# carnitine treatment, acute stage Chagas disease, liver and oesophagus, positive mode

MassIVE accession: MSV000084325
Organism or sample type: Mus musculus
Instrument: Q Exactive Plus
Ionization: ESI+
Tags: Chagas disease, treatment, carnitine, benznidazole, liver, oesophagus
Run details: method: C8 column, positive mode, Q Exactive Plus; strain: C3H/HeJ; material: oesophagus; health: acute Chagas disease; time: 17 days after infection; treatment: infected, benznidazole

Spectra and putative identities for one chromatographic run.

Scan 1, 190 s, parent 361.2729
mz[55.0549]=35 C4H7+; mz[57.0342]=33 C3H5O+; mz[57.0705]=33 C4H9+; mz[67.0548]=84 C5H7+; mz[69.0704]=38 C5H9+; mz[79.0547]=67 C6H7+; mz[81.0703]=86 C6H9+; mz[91.0546]=100 C7H7+; mz[93.0702]=55 C7H9+; mz[95.0858]=63 C7H11+; mz[105.0701]=65 C8H9+; mz[119.0856]=53 C9H11+; mz[129.0183]=54; mz[361.2740]=94 C23H37O3+ (precursor)
Annotation?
Ion formula C23H37O3+; adduct and structure open. Estimated probability 1.00.

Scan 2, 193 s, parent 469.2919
mz[57.0706]=2 C4H9+; mz[62.0606]=3; mz[71.0861]=1 C5H11+; mz[85.0289]=1 C4H5O2+; mz[98.9844]=1; mz[133.1009]=1; mz[155.0099]=1; mz[295.3174]=3; mz[313.3277]=1; mz[327.2888]=1; mz[343.2235]=26 C20H32NaO3+; mz[344.2274]=5; mz[467.3324]=2; mz[469.2917]=100 C27H42NaO5+ (precursor)
Annotation?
Ion formula C27H42NaO5+; adduct and structure open. Another ion of the same compound would help confirm this. Estimated probability 0.94.

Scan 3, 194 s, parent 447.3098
mz[57.0706]=7 C4H9+; mz[67.0549]=11 C5H7+; mz[69.0705]=10 C5H9+; mz[81.0703]=14 C6H9+; mz[93.0702]=9 C7H9+; mz[95.0858]=100 C7H11+; mz[96.0891]=6; mz[109.1014]=11 C8H13+; mz[123.1167]=8 C9H15+; mz[127.0751]=6 C7H11O2+; mz[207.2099]=6; mz[303.2311]=84 C20H31O2+; mz[304.2342]=15; mz[321.2415]=9
What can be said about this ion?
Ion formula C27H43O5+; adduct and structure open. Estimated probability 0.96.
Chance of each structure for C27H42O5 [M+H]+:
- CC(C)CCCC(C)C1CCC2C(=CC(=O)OC3(C)CCC(O)CC3=O)C(=O)CCC21C, p=0.19
- not listed, p=0.81

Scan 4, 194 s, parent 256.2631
mz[55.0549]=7 C4H7+; mz[57.0706]=20 C4H9+; mz[67.0548]=5; mz[69.0705]=8 C5H9+; mz[71.0861]=10 C5H11+; mz[74.0605]=5 C3H8NO+; mz[81.0704]=7 C6H9+; mz[83.0860]=6 C6H11+; mz[88.0761]=15 C4H10NO+; mz[95.0859]=7 C7H11+; mz[102.0917]=9 C5H12NO+; mz[109.1014]=4 C8H13+; mz[190.0007]=10; mz[256.2630]=100 C16H34NO+ (precursor)
What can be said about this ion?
Formula C16H33NO, ion [M+H]+. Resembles Palmitamide (CCCCCCCCCCCCCCCC(N)=O) but not peak for peak; possibly an isomer. Chain, branch and double-bond positions are not determined. Belongs to Lipids and lipid-like molecules / Fatty Acyls.

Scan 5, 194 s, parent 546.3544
mz[57.0706]=11 C4H9+; mz[62.0607]=21; mz[81.0703]=6 C6H9+; mz[86.0968]=24 C5H12N+; mz[104.1072]=100 C5H14NO+; mz[133.1011]=20; mz[146.9816]=12 C2H5NaO4P+; mz[184.0732]=13; mz[341.3044]=12 C21H41O3+; mz[443.2538]=5; mz[461.2631]=11; mz[487.2785]=30 C23H45NaO7P+ (C3H9N lost); mz[488.2806]=8; mz[507.2702]=7
Which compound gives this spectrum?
[M+Na]+ of C26H54NO7P. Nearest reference: LPC 18:0; the fit is partial. Compound class: lysophosphatidylcholine.
